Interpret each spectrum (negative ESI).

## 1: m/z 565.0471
78.9577/100 <O3P->;96.9681/47 <H2O4P->;111.0188/12 <C4H3N2O2->;150.9791/9 <C3H4O5P->;158.9249/19;210.9993/9 <C5H8O7P->;241.0116/11;272.9581/11;323.0275/56;384.9796/7 <C10H10O14P->
Assignment: C15H24N2O17P2, seen as [M-H]-. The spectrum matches Uridine diphosphate glucose, c1(=O)nc(O)ccn1C1OC(COP(=O)(O)OP(=O)(O)OC2OC(CO)C(O)C(O)C2O)C(O)C1O (MSI level 2). Isomers are not excluded.

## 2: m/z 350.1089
59.0127/4;78.9577/8;87.0074/100 <C3H3O3->;98.0597/16 <C5H8NO->;100.0396/3;170.0458/9;301.0107/2
Assignment: Ion C13H20NO10-, likely [M-H]- of C13H21NO10; structure open.
Possible structures for C13H21NO10 [M-H]- (probability): N-Acetyl-9-O-acetylneuraminic acid, CC(=O)NC1C(O)CC(O)(C(=O)O)OC1C(O)C(O)COC(C)=O 30%; 7-O-Acetyl-N-acetylneuraminic acid, CC(=O)NC1C(O)CC(O)(C(=O)O)OC1C(OC(C)=O)C(O)CO 8%; CC(=O)NC1C(O)CC(O)(C(=O)O)OC1C(=O)C(O)C(O)C(C)O 4%; CC(=O)NC(C(O)CC(=O)C(=O)O)C(O)C(O)C(O)COC(C)=O 4%; CC(=O)N(C(C)=O)C1C(O)CC(O)(C(=O)O)OC1C(O)C(O)CO 4%; none of these 50%

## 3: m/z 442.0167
59.0127/4;78.9577/100 <O3P- metaphosphate>;96.9681/4 <H2O4P- dihydrogen phosphate>;150.0414/49 <C5H4N5O- (*n1cnc2c(=O)[nH]c(N)nc21)>;158.9251/67;272.9581/5;301.0107/3;344.0370/13 <C10H11N5O7P- (*P(=O)(O)OCC1OC(n2cnc3c(=O)[nH]c(N)nc32)C(O)C1O)>;424.0041/6 <C10H12N5O10P2- (H2O lost)>;442.0200/3
Assignment: Neutral formula C10H15N5O11P2 ([M-H]-); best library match Guanosine diphosphate, SMILES Nc1nc2c(ncn2C2OC(COP(=O)(O)OP(=O)(O)O)C(O)C2O)c(=O)[nH]1. Isomers are not excluded. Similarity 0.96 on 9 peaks.

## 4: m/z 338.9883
59.0128/14 <C2H3O2->;78.9577/68 <O3P->;96.9682/100 <H2O4P->;134.0457/6;150.9791/7 <C3H4O5P->;158.9251/9;176.9350/7;241.0112/25;256.2376/5;301.0275/8
Assignment: Composition C6H13O12P2-; not identified further. Class: Organooxygen compounds.

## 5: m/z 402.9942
59.0127/2;78.9577/100 <O3P- metaphosphate>;96.9682/9 <H2O4P- dihydrogen phosphate>;111.0188/35 <C4H3N2O2- (*n1ccc(=O)[nH]c1=O)>;158.9249/70;272.9576/12 <C8H5NO6P2-•>;305.0184/5;323.0253/3 <C9H12N2O9P- (*OP(=O)(O)OCC1OC(n2ccc(=O)[nH]c2=O)C(O)C1O)>;384.9865/6;402.9973/6
Assignment: Uridine 5'-diphosphate, C9H14N2O12P2, [M-H]-, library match (level 2). SMILES O=c1ccn(C2OC(COP(=O)(O)OP(=O)(O)O)C(O)C2O)c(=O)[nH]1.

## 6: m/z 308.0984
59.0126/6 <C2H3O2->;78.9577/15;87.0074/100 <C3H3O3->;88.0110/2;98.0597/17 <C5H8NO->;103.9193/2;134.0458/6;170.0456/11 <C7H8NO4->;230.8566/2;247.8580/2
Assignment: [M-H]- of N-acetylneuraminate (C11H19NO9); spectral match. C1(NC(C)=O)C(O)CC(O)(C(=O)O)OC1C(O)C(O)CO Could also be Aceneuramic acid (CC(=O)NC(C(O)CC(=O)C(=O)O)C(O)C(O)C(O)CO). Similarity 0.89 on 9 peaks.

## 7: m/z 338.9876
78.9577/70 <O3P->;96.9682/100 <H2O4P->;138.9796/5 <C2H4O5P->;150.9793/4 <C3H4O5P->;158.9252/15;176.9352/10;223.0010/3;241.0118/26;338.9909/3
Assignment: Composition C6H13O12P2-; not identified further.

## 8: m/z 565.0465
59.0127/11;78.9578/100 <O3P->;96.9682/48 <H2O4P->;111.0188/10 <C4H3N2O2->;141.0157/16;158.9252/19;210.9995/9 <C5H8O7P->;241.0118/11;272.9585/9;323.0280/42 <C7H17O10P2->
Assignment: [M-H]- of Uridine diphosphate glucose (C15H24N2O17P2); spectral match. O=c1nc(O)ccn1C1OC(COP(=O)(O)OP(=O)(O)OC2OC(CO)C(O)C(O)C2O)C(O)C1O No standard was run, so an isomer is possible.

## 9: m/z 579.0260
78.9578/100 <O3P->;96.9682/28 <H2O4P->;111.0189/47 <C4H3N2O2->;158.9252/79;254.9918/15;272.9584/17;305.0146/10;323.0281/19 <C7H17O10P2->;384.9804/13 <C9H11N2O11P2->;402.9907/31 <C9H13N2O12P2->
Assignment: Putatively Uridine 5'-diphosphoglucuronic acid (C15H22N2O18P2, [M-H]-): O=C(O)C1OC(OP(=O)(O)OP(=O)(O)OCC2OC(n3ccc(=O)[nH]c3=O)C(O)C2O)C(O)C(O)C1O Regioisomers cannot be ruled out by MS2.

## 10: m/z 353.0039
78.9577/100 <O3P->;96.9681/78 <H2O4P->;110.9836/14 <CH4O4P->;143.0450/10;198.9158/12;223.0004/14 <C6H8O7P->;241.0110/21 <C6H10O8P->;255.0260/17 <C7H12O8P- (H3PO4 lost)>;259.0205/10 <C6H12O9P- (CH3O3P lost)>;353.0047/12 <C7H15O12P2- precursor>
Assignment: Ion C7H15O12P2-, likely [M-H]- of C7H16O12P2; structure open.
Possible structures for C7H16O12P2 [M-H]- (probability): COP(=O)(O)OC1C(O)C(O)C(O)C(O)C1OP(=O)(O)O (in silico) 7%; COC1C(O)C(O)C(OP(=O)(O)O)C(O)C1OP(=O)(O)O 6%; COP(=O)(O)OC1C(O)C(O)C(OP(=O)(O)O)C(O)C1O (in silico) 4%; COP(=O)(O)OC1C(O)C(O)C(O)C(OP(=O)(O)O)C1O (in silico) 3%; none of these 80%

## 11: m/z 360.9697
78.9577/100 <O3P->;80.9624/7;96.9682/50 <H2O4P->;98.9551/5;180.9069/5;198.9162/18 <H2NaO7P2->;241.0117/37;260.8931/9;324.8529/9;360.9711/4 <C6H12NaO12P2- precursor>
Assignment: Ion C6H12NaO12P2-, likely [M+Na-2H]- of C6H14O12P2; structure open. Another ion of the same compound would help confirm this.

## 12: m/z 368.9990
59.0127/3;78.9577/100 <O3P->;94.9242/2;96.9681/93 <H2O4P->;145.0965/10;158.9251/3;176.9345/4;198.9161/2;199.0005/2;271.0224/4
Assignment: Ion C7H15O13P2-, likely [M-H]- of C7H16O13P2; structure open. Class: Organooxygen compounds.
Possible structures for C7H16O13P2 [M-H]- (probability): sedoheptulose 1,7-bisphosphate, O=C(COP(=O)(O)O)C(O)C(O)C(O)C(O)COP(=O)(O)O 15%; O=P(O)(O)OCC1OC(O)(COP(=O)(O)O)C(O)C(O)C1O (in silico) 9%; O=C(CO)C(O)C(O)C(O)C(O)COP(=O)(O)OP(=O)(O)O 6%; glycero-manno-heptose 1,7-bisphosphate, O=P(O)(O)OCC(O)C1OC(OP(=O)(O)O)C(O)C(O)C1O 4%; none of these 66%

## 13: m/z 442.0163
78.9578/100 <O3P- metaphosphate>;96.9682/5 <H2O4P- dihydrogen phosphate>;133.0139/4;150.0415/49 <C5H4N5O- (*n1cnc2c(=O)[nH]c(N)nc21)>;158.9252/65;272.9582/4;344.0382/12 <C10H11N5O7P- (*P(=O)(O)OCC1OC(n2cnc3c(=O)[nH]c(N)nc32)C(O)C1O)>;424.0046/6 <C10H12N5O10P2- (H2O lost)>;442.0208/3
Assignment: C10H15N5O11P2, seen as [M-H]-. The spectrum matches Guanosine diphosphate, Nc1nc2c(ncn2C2OC(COP(=O)(O)OP(=O)(O)O)C(O)C2O)c(=O)[nH]1 (MSI level 2).

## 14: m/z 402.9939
78.9578/100 <O3P- metaphosphate>;96.9589/9;96.9681/8 <H2O4P- dihydrogen phosphate>;111.0189/37 <C4H3N2O2- (*n1ccc(=O)[nH]c1=O)>;158.9252/75;272.9584/12 <C8H5NO6P2-•>;305.0194/4;323.0278/3;384.9804/6 <C9H11N2O11P2- (H2O lost)>;402.9905/6 <C9H13N2O12P2- precursor>
Assignment: Putatively Uridine 5'-diphosphate (C9H14N2O12P2, [M-H]-): O=c1ccn(C2OC(COP(=O)(O)OP(=O)(O)O)C(O)C2O)c(=O)[nH]1 No standard was run, so an isomer is possible.

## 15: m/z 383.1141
74.9901/4 <C2H3OS->;78.9578/12;86.9900/4 <C3H3OS->;96.9680/2;134.0457/100;135.0510/2;163.0379/3;180.0657/22;202.0483/6
Assignment: Formula C14H20N6O5S, ion [M-H]-. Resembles S-adenosylhomocysteine (Nc1ncnc2c1ncn2C1OC(CSCCC(N)C(=O)O)C(O)C1O) but not peak for peak; possibly an isomer. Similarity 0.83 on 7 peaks.

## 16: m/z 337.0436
78.9577/75 <O3P->;96.9589/41;96.9681/100 <H2O4P->;110.9837/17 <CH4O4P->;111.0188/23 <C4H3N2O2->;152.9946/5 <C3H6O5P->;180.9068/7;198.9162/40;216.9270/12;300.8651/17
Assignment: Ion C10H14N2O9P-, likely [M-H]- of C10H15N2O9P; structure open.
Possible structures for C10H15N2O9P [M-H]- (probability): Cc1cn(C2OC(COP(=O)(O)O)C(O)C2O)c(=O)nc1O 5%; COC1C(O)C(COP(=O)(O)O)OC1n1ccc(=O)[nH]c1=O 5%; none of these 90%

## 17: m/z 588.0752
78.9577/100 <O3P->;92.9269/12;94.9243/10;96.9682/13 <H2O4P->;150.0414/21 <C5H4N5O->;158.9249/30;272.9583/5;344.0376/10;424.0028/11;442.0188/8 <C15H14N3O9P2->
Assignment: Level 2: GDP-L-fucose | C16H25N5O15P2 | [M-H]- | CC1OC(OP(=O)(O)OP(=O)(O)OCC2OC(n3cnc4c(=O)nc(N)[nH]c43)C(O)C2O)C(O)C(O)C1O Regioisomers cannot be ruled out by MS2.

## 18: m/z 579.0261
78.9578/100 <O3P->;92.9269/12;96.9683/26 <H2O4P->;111.0189/36 <C4H3N2O2->;158.9253/60;254.9918/12;272.9583/15;323.0286/15 <C7H17O10P2->;384.9796/10 <C10H10O14P->;402.9907/23 <C9H13N2O12P2->
Assignment: Level 2: Uridine 5'-diphosphoglucuronic acid | C15H22N2O18P2 | [M-H]- | O=C(O)C1OC(OP(=O)(O)OP(=O)(O)OCC2OC(n3ccc(=O)[nH]c3=O)C(O)C2O)C(O)C(O)C1O Regioisomers cannot be ruled out by MS2.

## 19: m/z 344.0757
78.9577/32 <O3P->;92.9268/8;96.9681/17 <H2O4P->;110.9835/11 <CH4O4P->;134.0457/100;138.9144/5;147.0446/5;150.0411/8 <C5H4N5O->;156.9246/13;164.0709/22 <C9H10NO2->
Assignment: Ion C11H15N5O6P-, likely [M-H]- of C11H16N5O6P; structure open.
Possible structures for C11H16N5O6P [M-H]- (probability): COP(=O)(O)OC1CC(n2cnc3c(N)ncnc32)OC1CO 7%; COP(=O)(O)OCC1OC(n2cnc3c(N)ncnc32)CC1O 3%; none of these 90%

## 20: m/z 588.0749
78.9577/100 <O3P->;92.9269/9;94.9241/10;96.9682/11 <H2O4P->;150.0415/19 <C5H4N5O->;158.9252/29;164.0707/8;344.0378/11;424.0081/9;442.0126/8
Assignment: Level 3: C16H25N5O15P2 | [M-H]- | GDP-L-fucose or isomer | CC1OC(OP(=O)(O)OP(=O)(O)OCC2OC(n3cnc4c(=O)nc(N)[nH]c43)C(O)C2O)C(O)C(O)C1O.

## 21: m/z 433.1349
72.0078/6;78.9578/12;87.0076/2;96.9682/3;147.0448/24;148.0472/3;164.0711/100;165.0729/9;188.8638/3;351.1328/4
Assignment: No annotation.

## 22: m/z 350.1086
72.0082/9 <C2H2NO2->;78.9575/2;87.0073/6 <C3H3O3->;147.0445/40 <C9H7O2->;164.0709/100 <C9H10NO2->
Assignment: Ion formula probably C13H20NO10-.
Possible structures for C13H21NO10 [M-H]- (probability): N-Acetyl-9-O-acetylneuraminic acid, CC(=O)NC1C(O)CC(O)(C(=O)O)OC1C(O)C(O)COC(C)=O 11%; 7-O-Acetyl-N-acetylneuraminic acid, CC(=O)NC1C(O)CC(O)(C(=O)O)OC1C(OC(C)=O)C(O)CO 3%; none of these 86%

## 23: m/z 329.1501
61.9870/20;72.0082/12 <C2H2NO2->;78.9577/24;92.9268/33;96.9680/13;147.0445/46 <C9H7O2->;148.0473/5;164.0708/100 <C9H10NO2->;165.0750/23;234.8702/5
Assignment: Composition C18H21N2O4-; not identified further.

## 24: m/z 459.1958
71.0125/10 <C3H3O2->;78.9577/7;88.0394/100 <C3H6NO2->;96.9681/4;128.0347/5 <C5H6NO3->;138.0154/4;146.0809/38 <C6H12NO3->;218.1030/64 <C10H15N2NaO2-•>;219.1059/7;240.0864/6 <C11H14NO5->
Assignment: Composition C18H32N2NaO10-; not identified further. Another ion of the same compound would help confirm this.

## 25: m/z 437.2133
71.0126/8 <C3H3O2->;71.0492/3;78.9578/17;88.0394/100 <C3H6NO2->;92.9268/3;96.9681/12;116.9272/5;146.0809/43 <C6H12NO3->;196.8952/6;218.1027/78 <C9H16NO5->
Assignment: Composition C18H33N2O10-; not identified further. Class: Organooxygen compounds.

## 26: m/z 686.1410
78.9577/100 <O3P->;96.9681/14 <H2O4P->;134.0457/7;158.9249/12;272.9578/8;339.0769/22;346.0534/8;357.0915/5;408.0121/8;419.0425/9
Assignment: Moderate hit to 3'-Dephosphocoenzyme A, CC(C)(COP(=O)(O)OP(=O)(O)OCC1OC(n2cnc3c(N)ncnc32)C(O)C1O)C(O)C(=O)NCCC(=O)NCCS; C21H35N7O13P2S as [M-H]-. The formula is firmer than the structure. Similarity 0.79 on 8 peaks.

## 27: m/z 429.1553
72.0082/9 <C2H2NO2->;74.0234/10;116.0496/32 <C8H6N- (*c1c[nH]c2ccccc12)>;130.0647/9 <C9H8N- (*Cc1c[nH]c2ccccc12)>;142.0657/9 <C10H8N->;159.0907/13 <C10H11N2- (*C(N)Cc1c[nH]c2ccccc12)>;198.0305/10;203.0822/100;208.1138/9;225.0633/53 <C11H10N2NaO2->
Assignment: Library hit: Tryptophan; C11H12N2O2; [2M+Na-2H]-; NC(Cc1c[nH]c2ccccc12)C(=O)O. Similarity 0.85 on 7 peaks.

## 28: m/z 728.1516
78.9577/100 <O3P->;96.9681/13 <H2O4P->;134.0457/8;158.9249/12;272.9577/7;339.0765/11;346.0531/7;381.0922/10;408.0120/7;461.0592/7
Assignment: Ion C23H36N7O14P2S-, likely [M-H]- of C23H37N7O14P2S; structure open.
Possible structures for C23H37N7O14P2S [M-H]- (probability): 3'-dephospho-acetyl-coenzyme A, CC(=O)SCCNC(=O)CCNC(=O)C(O)C(C)(C)COP(=O)(O)OP(=O)(O)OCC1OC(n2cnc3c(N)ncnc32)C(O)C1O 43%; none of these 57%

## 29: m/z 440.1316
128.0346/24 <C5H6NO3->;132.0425/36;175.0500/90 <C9H7N2O2->;221.0931/18;293.0804/19;311.0901/100;353.1329/13 <C17H17N6O3- (C2HNO3 lost)>;378.1301/16 <C18H16N7O3- (CH2O3 lost)>;396.1388/47;440.1300/34 <C19H18N7O6- precursor>
Assignment: Level 2: folic acid | C19H19N7O6 | [M-H]- | N=c1nc(O)c2nc(CNc3ccc(C(=O)NC(CCC(=O)O)C(=O)O)cc3)cnc2[nH]1.

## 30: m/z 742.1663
78.9577/100 <O3P->;96.9682/22 <H2O4P->;128.0346/7 <C5H6NO3->;134.0457/11;158.9253/16;272.9581/9;301.0051/10;339.0774/8;408.0125/11;475.0710/8
Assignment: Ion C24H38N7O14P2S-, likely [M-H]- of C24H39N7O14P2S; structure open.
Possible structures for C24H39N7O14P2S [M-H]- (probability): CCC(=O)SCCNC(=O)CCNC(=O)C(O)C(C)(C)COP(=O)(O)OP(=O)(O)OCC1OC(n2cnc3c(N)ncnc32)C(O)C1O (in silico) 19%; none of these 81%

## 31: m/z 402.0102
78.9578/100 <O3P- metaphosphate>;96.9682/8 <H2O4P- dihydrogen phosphate>;110.0347/4 <C4H4N3O- (*n1ccc(N)nc1=O)>;111.0189/24;134.0459/2;158.9252/65;272.9582/10;305.0197/3;384.0013/2;384.9804/5
Assignment: Level 2: Cytidine 5'-diphosphate | C9H15N3O11P2 | [M-H]- | Nc1ccn(C2OC(COP(=O)(O)OP(=O)(O)O)C(O)C2O)c(=O)n1. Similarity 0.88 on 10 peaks.

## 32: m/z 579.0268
78.9578/100 <O3P->;96.9682/25 <H2O4P->;111.0189/40 <C4H3N2O2->;113.0711/17 <C5H9N2O->;145.0966/53 <C6H13N2O2->;158.9251/65;170.0935/30;244.1095/14 <C11H19NO3P->;323.0279/18 <C7H17O10P2->;402.9894/25 <C10H12O15P->
Assignment: Ion C15H21N2O18P2-, likely [M-H]- of C15H22N2O18P2; structure open.
Possible structures for C15H22N2O18P2 [M-H]- (probability): Uridine 5'-diphosphoglucuronic acid, O=C(O)C1OC(OP(=O)(O)OP(=O)(O)OCC2OC(n3ccc(=O)[nH]c3=O)C(O)C2O)C(O)C(O)C1O 14%; O=CC(O)C(O)C(O)C(O)C(=O)OP(=O)(OCC1OC(n2ccc(=O)[nH]c2=O)C(O)C1O)OP(=O)(O)O 3%; O=C(OC1C(COP(=O)(O)OP(=O)(O)O)OC(n2ccc(=O)[nH]c2=O)C1O)C(=O)C(O)C(O)C(O)CO 3%; none of these 80%

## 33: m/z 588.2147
78.9576/21;88.0393/40 <C3H6NO2->;96.0075/17 <C4H2NO2->;114.0191/15 <C4H4NO3->;155.0442/36 <C6H7N2O3->;166.0860/17 <C9H12NO2->;173.0555/8 <C6H9N2O4->;183.1129/11 <C9H15N2O2->;281.1143/100 <C16H15N3O2-•>;299.1234/20 <C13H19N2O6->
Assignment: Ion C23H34N5O13-, likely [M-H]- of C23H35N5O13; structure open.

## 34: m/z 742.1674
78.9577/100 <O3P->;96.9682/12 <H2O4P->;134.0459/7 <C5H4N5->;158.9249/12;272.9574/8;339.0760/9;346.0536/7;395.1060/8;408.0129/7;475.0685/7
Assignment: Ion C24H38N7O14P2S-, likely [M-H]- of C24H39N7O14P2S; structure open.
Possible structures for C24H39N7O14P2S [M-H]- (probability): CCC(=O)SCCNC(=O)CCNC(=O)C(O)C(C)(C)COP(=O)(O)OP(=O)(O)OCC1OC(n2cnc3c(N)ncnc32)C(O)C1O (in silico) 19%; none of these 81%

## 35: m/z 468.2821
78.9578/19;127.0497/69 <C5H7N2O2->;128.0346/23 <C5H6NO3->;129.1021/33 <C6H13N2O->;145.0609/100 <C5H9N2O3->;196.1441/37 <C10H18N3O->;293.1999/28 <C20H25N2->;311.2090/60 <C17H29NO4-•>;322.2134/36;468.2862/30
Assignment: Ion C22H38N5O6-, likely [M-H]- of C22H39N5O6; structure open.

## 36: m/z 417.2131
59.0127/37 <C2H3O2->;74.0235/100 <C2H4NO2->;78.9577/73;89.0230/17 <C3H5O3->;96.9681/19;116.9272/28;129.1018/35 <C6H13N2O->;155.0826/25;226.1543/77 <C11H20N3O2->;417.2165/17
Assignment: Ion C21H29N4O5-, likely [M-H]- of C21H30N4O5; structure open.
Possible structures for C21H30N4O5 [M-H]- (probability): CC(C)C(NC(=O)C1CCCN1C(=O)C(N)Cc1ccccc1)C(=O)NCC(=O)O (in silico) 18%; none of these 82%

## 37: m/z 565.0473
78.9578/100 <O3P->;96.9682/47 <H2O4P->;111.0188/8 <C4H3N2O2->;128.0347/14 <C5H6NO3->;143.0451/17 <C5H7N2O3->;158.9252/16;210.9992/9 <C5H8O7P->;241.0113/9;272.9581/8;323.0278/50 <C7H17O10P2->
Assignment: Ion C15H23N2O17P2-, likely [M-H]- of C15H24N2O17P2; structure open.
Possible structures for C15H24N2O17P2 [M-H]- (probability): Uridine diphosphate glucose, O=c1nc(O)ccn1C1OC(COP(=O)(O)OP(=O)(O)OC2OC(CO)C(O)C(O)C2O)C(O)C1O 30%; O=CC(O)C(O)C(O)C(CO)OP(=O)(OCC1OC(n2ccc(=O)[nH]c2=O)C(O)C1O)OP(=O)(O)O 12%; O=c1ccn(C2OC(COP(=O)(O)OP(=O)(O)OC3OC(C(O)CO)C(O)C3O)C(O)C2O)c(=O)[nH]1 6%; O=c1ccn(C2OC(COP(=O)(O)OP(=O)(O)OCC3(O)OC(CO)C(O)C3O)C(O)C2O)c(=O)[nH]1 5%; O=c1ccn(C2OC(COP(=O)(O)OP(=O)(O)OCC3OC(O)C(O)C(O)C3O)C(O)C2O)c(=O)[nH]1 4%; none of these 43%

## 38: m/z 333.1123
59.0127/14 <C2H3O2->;78.9577/15;82.0287/5 <C4H4NO->;92.9269/9;96.9681/5;110.0236/4;116.9270/6;128.0346/100 <C5H6NO3->;150.0553/8 <C8H8NO2->;241.0637/36 <C10H13N2O3S- (C3H8O3 lost)>
Assignment: Ion C13H21N2O6S-, likely [M-H]- of C13H22N2O6S; structure open.

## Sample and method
Source given for the study: Rattus norvegicus
MS platform: Thermo Q Exactive HF-X Orbitrap
Method: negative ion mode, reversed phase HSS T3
Run details: material: Rat H9C2 cell line; chromatography: Reversed phase; ACQUITY UPLC HSS T3 (100 x 2.1mm,1.8um)
Study: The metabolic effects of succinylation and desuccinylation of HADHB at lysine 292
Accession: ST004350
